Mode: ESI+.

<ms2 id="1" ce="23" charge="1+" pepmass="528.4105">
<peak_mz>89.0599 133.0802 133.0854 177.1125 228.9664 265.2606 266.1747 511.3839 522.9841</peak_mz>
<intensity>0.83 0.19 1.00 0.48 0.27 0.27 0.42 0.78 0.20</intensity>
<label>"C4H9O2+" "" "C6H13O3+" "C8H17O4+" "" "" "C15H24NO3+" "C26H55O9+ loss of NH3" ""</label>
</ms2>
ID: Ion formula C26H58NO9+; adduct and structure open. Likely class: Organooxygen compounds. Confidence 1.00. Elutes at 18.7 min.

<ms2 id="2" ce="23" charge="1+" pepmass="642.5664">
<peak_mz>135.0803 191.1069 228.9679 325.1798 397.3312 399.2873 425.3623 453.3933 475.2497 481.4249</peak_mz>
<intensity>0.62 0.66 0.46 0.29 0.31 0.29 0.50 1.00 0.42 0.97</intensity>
<label>"C9H11O+" "C12H15O2+" "" "" "C24H45O4+" "" "C26H49O4+" "C28H53O4+ loss of C10H23NO2" "" "C30H57O4+ loss of C8H19NO2"</label>
</ms2>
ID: Best ion formula, uncertain: C38H76NO6+. Elutes at 18.8 min.

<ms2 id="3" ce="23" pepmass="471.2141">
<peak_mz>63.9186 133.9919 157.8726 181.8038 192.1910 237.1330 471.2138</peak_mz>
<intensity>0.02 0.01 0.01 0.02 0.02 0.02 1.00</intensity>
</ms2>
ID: Not annotated. Elutes at 20.0 min.

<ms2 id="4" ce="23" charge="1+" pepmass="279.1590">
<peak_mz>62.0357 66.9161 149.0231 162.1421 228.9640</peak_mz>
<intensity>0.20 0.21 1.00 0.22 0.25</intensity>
<label>"" "" "C8H5O3+ loss of C8H18O" "" ""</label>
</ms2>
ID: Ion formula C16H23O4+; adduct and structure open. Likely class: Benzene and substituted derivatives. Confidence 0.92. Elutes at 20.3 min.
Ranked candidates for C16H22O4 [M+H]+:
- Dibutyl phthalate, CCCCOC(=O)c1ccccc1C(=O)OCCCC, p=30%
- Diisobutyl phthalate, CC(C)COC(=O)c1ccccc1C(=O)OCC(C)C, p=5%
- Octyl hydrogen phthalate, CCCCCCCCOC(=O)c1ccccc1C(=O)O, p=4%
- something else, p=61%

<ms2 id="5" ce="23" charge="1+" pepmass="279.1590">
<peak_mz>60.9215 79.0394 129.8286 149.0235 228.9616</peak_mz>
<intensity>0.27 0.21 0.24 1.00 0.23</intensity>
<label>"" "C2H7O3+" "" "C8H5O3+ loss of C8H18O" ""</label>
</ms2>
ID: Ion formula C16H23O4+; adduct and structure open. Likely class: Benzene and substituted derivatives. Confidence 0.92. Elutes at 21.7 min.
Ranked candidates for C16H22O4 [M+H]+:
- Dibutyl phthalate, CCCCOC(=O)c1ccccc1C(=O)OCCCC, p=30%
- Diisobutyl phthalate, CC(C)COC(=O)c1ccccc1C(=O)OCC(C)C, p=4%
- Octyl hydrogen phthalate, CCCCCCCCOC(=O)c1ccccc1C(=O)O, p=4%
- something else, p=62%

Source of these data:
Source: Homo sapiens
Instrument: Thermo Orbitrap Exploris 240
This injection: material: cultured fibroblast cells; time: 72 hours post infection; treatment: mock infection; strain: HFF-hTERT fibroblasts; sample source: Primary human fibroblast cells (HFF)
Project: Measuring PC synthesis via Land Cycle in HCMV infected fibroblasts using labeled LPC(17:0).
